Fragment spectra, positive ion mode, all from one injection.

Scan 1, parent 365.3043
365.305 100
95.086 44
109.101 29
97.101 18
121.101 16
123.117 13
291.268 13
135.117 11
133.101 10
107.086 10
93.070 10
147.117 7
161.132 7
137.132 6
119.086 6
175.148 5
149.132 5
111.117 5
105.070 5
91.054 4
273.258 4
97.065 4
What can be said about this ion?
The ion is C23H41O3+. Class: Glycerolipids. Retention time: 64.3 min.
Fragment ions: 365.305 = precursor; 291.268 = C20H35O+ loss of C3H6O2; 273.258 = C20H33+ loss of C3H8O3; 175.148 = C13H19+; 161.132 = C12H17+; 149.132 = C11H17+; 147.117 = C11H15+; 137.132 = C10H17+; 135.117 = C10H15+; 133.101 = C10H13+; 123.117 = C9H15+; 121.101 = C9H13+; 119.086 = C9H11+; 111.117 = C8H15+; 109.101 = C8H13+; 107.086 = C8H11+; 105.070 = C8H9+; 97.101 = C7H13+; 97.065 = C6H9O+; 95.086 = C7H11+; 93.070 = C7H9+; 91.054 = C7H7+

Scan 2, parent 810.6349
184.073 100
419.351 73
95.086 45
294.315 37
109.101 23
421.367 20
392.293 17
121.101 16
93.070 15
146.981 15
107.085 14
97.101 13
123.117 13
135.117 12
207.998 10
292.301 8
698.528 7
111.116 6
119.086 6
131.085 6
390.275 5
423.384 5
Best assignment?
Likely formula C47H88NO7P ([M+H]+, ion C47H89NO7P+). Class: Glycerophospholipids. Retention time: 64.4 min.
Fragment ions: 423.384 = C27H51O3+; 421.367 = C27H49O3+; 419.351 = C27H47O3+; 390.275 = C20H41NO4P+; 294.315 = C20H40N+; 292.301 = C20H38N+; 184.073 = C5H15NO4P+; 135.117 = C10H15+; 131.085 = C10H11+; 123.117 = C9H15+; 121.101 = C9H13+; 119.086 = C9H11+; 111.116 = C8H15+; 109.101 = C8H13+; 107.085 = C8H11+; 97.101 = C7H13+; 95.086 = C7H11+; 93.070 = C7H9+

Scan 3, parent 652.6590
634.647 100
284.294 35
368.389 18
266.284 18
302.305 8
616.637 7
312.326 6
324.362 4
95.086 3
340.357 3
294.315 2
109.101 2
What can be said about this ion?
Likely formula C42H85NO3 ([M+H]+, ion C42H86NO3+). Class: Sphingolipids. Retention time: 64.5 min.
Fragment ions: 634.647 = C42H84NO2+ loss of H2O; 616.637 = C42H82NO+ loss of 2 H2O; 368.389 = C24H50NO+; 312.326 = C20H42NO+; 302.305 = C18H40NO2+; 284.294 = C18H38NO+; 266.284 = C18H36N+

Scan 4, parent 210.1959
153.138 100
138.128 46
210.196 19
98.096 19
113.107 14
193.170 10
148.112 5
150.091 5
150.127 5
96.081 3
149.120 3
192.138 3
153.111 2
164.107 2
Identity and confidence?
Likely formula C12H23N3 ([M+H]+, ion C12H24N3+). Retention time: 64.6 min.
Fragment ions: 210.196 = precursor; 193.170 = C12H21N2+ loss of NH3; 153.138 = C9H17N2+ loss of C3H7N; 150.127 = C10H16N+ loss of C2H8N2; 138.128 = C9H16N+ loss of C3H8N2; 113.107 = C6H13N2+ loss of C6H11N; 98.096 = C6H12N+

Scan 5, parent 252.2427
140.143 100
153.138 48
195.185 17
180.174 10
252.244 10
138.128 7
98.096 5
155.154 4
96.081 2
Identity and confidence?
Likely formula C15H29N3 ([M+H]+, ion C15H30N3+). Retention time: 64.7 min.
Fragment ions: 252.244 = precursor; 195.185 = C12H23N2+ loss of C3H7N; 180.174 = C12H22N+ loss of C3H8N2; 155.154 = C9H19N2+ loss of C6H11N; 153.138 = C9H17N2+ loss of C6H13N; 140.143 = C9H18N+; 138.128 = C9H16N+; 98.096 = C6H12N+

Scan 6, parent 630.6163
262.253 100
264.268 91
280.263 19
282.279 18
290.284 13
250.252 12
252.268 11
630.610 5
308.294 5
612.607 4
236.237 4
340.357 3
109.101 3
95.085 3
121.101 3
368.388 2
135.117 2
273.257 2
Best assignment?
Level 3: Cer 42:2;O2 | C42H81NO3 | [M+H-H2O]+. Retention time: 64.8 min.
Fragment ions: 612.607 = C42H78NO+ loss of H2O; 308.294 = C20H38NO+; 290.284 = C20H36N+; 282.279 = C18H36NO+; 280.263 = C18H34NO+; 264.268 = C18H34N+; 262.253 = C18H32N+; 252.268 = C17H34N+; 250.252 = C17H32N+

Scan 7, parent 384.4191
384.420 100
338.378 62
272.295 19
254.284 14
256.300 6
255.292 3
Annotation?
The ion is C25H54NO+. Class: Organonitrogen compounds. Retention time: 64.8 min.
Fragment ions: 384.420 = precursor; 338.378 = C23H48N+ loss of C2H6O; 272.295 = C17H38NO+; 256.300 = C17H38N+; 254.284 = C17H36N+

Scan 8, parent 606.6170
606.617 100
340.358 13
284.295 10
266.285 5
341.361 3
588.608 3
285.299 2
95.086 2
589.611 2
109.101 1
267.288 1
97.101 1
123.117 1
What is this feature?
The ion is C40H80NO2+. Retention time: 65.0 min.
Fragment ions: 606.617 = precursor; 588.608 = C40H78NO+ loss of H2O; 340.358 = C22H46NO+; 284.295 = C18H38NO+; 266.285 = C18H36N+; 123.117 = C9H15+; 109.101 = C8H13+; 97.101 = C7H13+; 95.086 = C7H11+

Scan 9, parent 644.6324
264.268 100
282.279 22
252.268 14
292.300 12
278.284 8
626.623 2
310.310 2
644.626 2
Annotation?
Head-group and chain ions give ceramide: Cer 18:1;O2/25:1, C43H83NO3, [M+H-H2O]+. Retention time: 65.1 min.
Fragment ions: 292.300 = C20H38N+; 282.279 = C18H36NO+; 278.284 = C19H36N+; 264.268 = C18H34N+; 252.268 = C17H34N+

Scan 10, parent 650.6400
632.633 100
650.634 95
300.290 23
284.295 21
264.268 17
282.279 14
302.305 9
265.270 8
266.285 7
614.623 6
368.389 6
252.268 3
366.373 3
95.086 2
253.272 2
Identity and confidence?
[M+H]+ of C42H83NO3. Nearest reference: Cer 18:1;O2/24:0; the fit is partial. Double-bond positions are not determined. (ceramide). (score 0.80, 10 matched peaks). Retention time: 65.2 min.
Fragment ions: 632.633 = C42H82NO2+ loss of H2O; 614.623 = C42H80NO+ loss of 2 H2O; 366.373 = C24H48NO+; 302.305 = C18H40NO2+; 284.295 = C18H38NO+; 266.285 = C18H36N+; 95.086 = C7H11+

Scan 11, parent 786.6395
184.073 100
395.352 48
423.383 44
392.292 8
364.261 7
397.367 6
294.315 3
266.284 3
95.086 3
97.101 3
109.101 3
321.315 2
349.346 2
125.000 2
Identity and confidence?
The ion is C45H89NO7P+. Class: Glycerophospholipids. Retention time: 65.5 min.
Fragment ions: 423.383 = C27H51O3+; 397.367 = C25H49O3+; 395.352 = C25H47O3+; 184.073 = C5H15NO4P+

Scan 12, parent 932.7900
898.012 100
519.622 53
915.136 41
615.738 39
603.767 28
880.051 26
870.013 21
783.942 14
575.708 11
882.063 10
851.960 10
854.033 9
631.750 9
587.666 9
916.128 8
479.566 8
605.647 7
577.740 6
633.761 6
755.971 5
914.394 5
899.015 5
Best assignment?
Not annotated. Retention time: 65.6 min.

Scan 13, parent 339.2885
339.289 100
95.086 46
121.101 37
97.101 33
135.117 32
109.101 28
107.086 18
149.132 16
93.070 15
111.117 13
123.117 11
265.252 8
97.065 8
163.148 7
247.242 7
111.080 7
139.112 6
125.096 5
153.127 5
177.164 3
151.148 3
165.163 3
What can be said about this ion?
The ion is C21H39O3+. Retention time: 65.6 min.
Fragment ions: 339.289 = precursor; 265.252 = C18H33O+ loss of C3H6O2; 247.242 = C18H31+ loss of C3H8O3; 177.164 = C13H21+; 165.163 = C12H21+; 163.148 = C12H19+; 153.127 = C10H17O+; 151.148 = C11H19+; 149.132 = C11H17+; 139.112 = C9H15O+; 135.117 = C10H15+; 125.096 = C8H13O+; 123.117 = C9H15+; 121.101 = C9H13+; 111.117 = C8H15+; 111.080 = C7H11O+; 109.101 = C8H13+; 107.086 = C8H11+; 97.101 = C7H13+; 97.065 = C6H9O+; 95.086 = C7H11+; 93.070 = C7H9+

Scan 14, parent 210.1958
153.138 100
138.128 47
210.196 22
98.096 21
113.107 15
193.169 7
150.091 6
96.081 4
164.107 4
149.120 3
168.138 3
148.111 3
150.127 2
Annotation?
Likely formula C12H23N3 ([M+H]+, ion C12H24N3+). Retention time: 65.6 min.
Fragment ions: 210.196 = precursor; 193.169 = C12H21N2+ loss of NH3; 153.138 = C9H17N2+ loss of C3H7N; 138.128 = C9H16N+ loss of C3H8N2; 113.107 = C6H13N2+ loss of C6H11N; 98.096 = C6H12N+; 96.081 = C6H10N+

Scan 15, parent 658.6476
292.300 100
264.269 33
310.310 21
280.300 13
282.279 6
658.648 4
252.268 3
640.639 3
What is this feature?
Lipid: Cer 44:2;O2 (C44H85NO3, [M+H-H2O]+). Retention time: 65.8 min.
Fragment ions: 658.648 = precursor; 310.310 = C20H40NO+; 292.300 = C20H38N+; 282.279 = C18H36NO+; 280.300 = C19H38N+; 264.269 = C18H34N+

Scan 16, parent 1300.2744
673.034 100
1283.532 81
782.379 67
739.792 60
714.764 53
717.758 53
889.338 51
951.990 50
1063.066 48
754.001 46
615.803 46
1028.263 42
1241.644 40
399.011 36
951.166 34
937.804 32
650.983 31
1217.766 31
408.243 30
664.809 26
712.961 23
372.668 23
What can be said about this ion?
No confident match or formula. Retention time: 66.0 min.

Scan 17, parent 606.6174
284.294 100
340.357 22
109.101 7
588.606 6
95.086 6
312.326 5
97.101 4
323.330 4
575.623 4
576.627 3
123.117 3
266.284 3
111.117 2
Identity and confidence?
Likely formula C40H79NO2 ([M+H]+, ion C40H80NO2+). Retention time: 66.4 min.
Structure candidates for C40H79NO2 [M+H]+, most likely first: N-octadecanoyldocosanamide, CCCCCCCCCCCCCCCCCCCCCC(=O)NC(=O)CCCCCCCCCCCCCCCCC: 0.14; N-[(E,2S,3R)-3-hydroxyoctadec-4-en-2-yl]docosanamide, CCCCCCCCCCCCCC=CC(O)C(C)NC(=O)CCCCCCCCCCCCCCCCCCCCC: 0.06; CCCCCCCCCCCCCC=CCC(CO)NC(=O)CCCCCCCCCCCCCCCCCCCCC (in silico): 0.03; none of these: 0.77
Fragment ions: 588.606 = C40H78NO+ loss of H2O; 340.357 = C22H46NO+; 312.326 = C20H42NO+; 284.294 = C18H38NO+; 109.101 = C8H13+; 97.101 = C7H13+; 95.086 = C7H11+

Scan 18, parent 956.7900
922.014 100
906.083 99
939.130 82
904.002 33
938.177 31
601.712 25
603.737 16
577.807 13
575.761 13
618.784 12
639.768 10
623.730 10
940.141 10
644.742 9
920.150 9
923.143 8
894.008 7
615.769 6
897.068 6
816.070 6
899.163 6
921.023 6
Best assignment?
Unassigned. Retention time: 66.5 min.

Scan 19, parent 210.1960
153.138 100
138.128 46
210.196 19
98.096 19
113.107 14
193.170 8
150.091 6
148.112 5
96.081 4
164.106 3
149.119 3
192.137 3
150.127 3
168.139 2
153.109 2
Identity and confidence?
Likely formula C12H23N3 ([M+H]+, ion C12H24N3+). Retention time: 66.7 min.
Fragment ions: 210.196 = precursor; 193.170 = C12H21N2+ loss of NH3; 153.138 = C9H17N2+ loss of C3H7N; 138.128 = C9H16N+ loss of C3H8N2; 113.107 = C6H13N2+ loss of C6H11N; 98.096 = C6H12N+

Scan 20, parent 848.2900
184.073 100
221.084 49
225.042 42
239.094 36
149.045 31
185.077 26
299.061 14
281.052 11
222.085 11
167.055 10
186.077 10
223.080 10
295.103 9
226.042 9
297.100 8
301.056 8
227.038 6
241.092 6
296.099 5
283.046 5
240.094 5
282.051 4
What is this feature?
Not annotated. Retention time: 66.8 min.

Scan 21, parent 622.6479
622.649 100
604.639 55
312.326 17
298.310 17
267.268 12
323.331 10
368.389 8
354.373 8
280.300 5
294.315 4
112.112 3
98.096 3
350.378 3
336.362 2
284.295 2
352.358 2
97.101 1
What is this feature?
Likely formula C41H83NO2 ([M+H]+, ion C41H84NO2+). Retention time: 66.8 min.
Fragment ions: 622.649 = precursor; 604.639 = C41H82NO+ loss of H2O; 368.389 = C24H50NO+; 354.373 = C23H48NO+; 350.378 = C24H48N+; 336.362 = C23H46N+; 323.331 = C22H43O+; 312.326 = C20H42NO+; 298.310 = C19H40NO+; 294.315 = C20H40N+; 284.295 = C18H38NO+; 280.300 = C19H38N+; 267.268 = C18H35O+; 112.112 = C7H14N+; 98.096 = C6H12N+

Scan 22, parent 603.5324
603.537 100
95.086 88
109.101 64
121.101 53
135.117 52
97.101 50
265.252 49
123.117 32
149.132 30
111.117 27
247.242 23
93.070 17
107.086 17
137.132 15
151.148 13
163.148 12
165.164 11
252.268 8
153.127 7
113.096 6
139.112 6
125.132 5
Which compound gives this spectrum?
Likely formula C39H72O5 ([M+H-H2O]+, ion C39H71O4+). Retention time: 66.8 min.
Fragment ions: 603.537 = precursor; 265.252 = C18H33O+; 247.242 = C18H31+; 165.164 = C12H21+; 163.148 = C12H19+; 153.127 = C10H17O+; 151.148 = C11H19+; 149.132 = C11H17+; 139.112 = C9H15O+; 137.132 = C10H17+; 135.117 = C10H15+; 125.132 = C9H17+; 123.117 = C9H15+; 121.101 = C9H13+; 113.096 = C7H13O+; 111.117 = C8H15+; 109.101 = C8H13+; 107.086 = C8H11+; 97.101 = C7H13+; 95.086 = C7H11+; 93.070 = C7H9+

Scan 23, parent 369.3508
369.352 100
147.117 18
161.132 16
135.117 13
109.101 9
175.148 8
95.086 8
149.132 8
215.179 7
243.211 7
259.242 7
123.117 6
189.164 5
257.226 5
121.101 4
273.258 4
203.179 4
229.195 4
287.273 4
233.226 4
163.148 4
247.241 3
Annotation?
The ion is C27H45+. Class: Steroids and steroid derivatives. Retention time: 66.9 min.
Fragment ions: 369.352 = precursor; 287.273 = C21H35+ loss of C6H10; 273.258 = C20H33+ loss of C7H12; 259.242 = C19H31+; 257.226 = C19H29+; 247.241 = C18H31+; 243.211 = C18H27+; 233.226 = C17H29+; 229.195 = C17H25+; 215.179 = C16H23+; 203.179 = C15H23+; 189.164 = C14H21+; 175.148 = C13H19+; 163.148 = C12H19+; 161.132 = C12H17+; 149.132 = C11H17+; 147.117 = C11H15+; 135.117 = C10H15+; 123.117 = C9H15+; 121.101 = C9H13+; 109.101 = C8H13+; 95.086 = C7H11+

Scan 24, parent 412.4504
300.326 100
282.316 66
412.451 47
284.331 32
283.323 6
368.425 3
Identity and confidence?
Likely formula C27H58NO ([M]+, ion C27H58NO+). Retention time: 67.0 min.
Fragment ions: 412.451 = precursor; 300.326 = C19H42NO+; 284.331 = C19H42N+; 282.316 = C19H40N+

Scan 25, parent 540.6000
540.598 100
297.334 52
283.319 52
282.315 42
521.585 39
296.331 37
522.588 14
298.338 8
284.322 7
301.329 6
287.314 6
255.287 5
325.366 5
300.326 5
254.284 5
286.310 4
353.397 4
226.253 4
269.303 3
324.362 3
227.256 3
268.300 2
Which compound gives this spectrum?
No annotation. Retention time: 67.1 min.

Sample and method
Species: Homo sapiens
MS platform: LTQ Orbitrap Velos
Preparation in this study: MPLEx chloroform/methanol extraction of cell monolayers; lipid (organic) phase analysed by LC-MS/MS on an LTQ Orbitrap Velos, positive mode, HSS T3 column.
Material: primary human airway epithelial cells
Time: 48 h
Treatment: icMERS-CoV infection
Method: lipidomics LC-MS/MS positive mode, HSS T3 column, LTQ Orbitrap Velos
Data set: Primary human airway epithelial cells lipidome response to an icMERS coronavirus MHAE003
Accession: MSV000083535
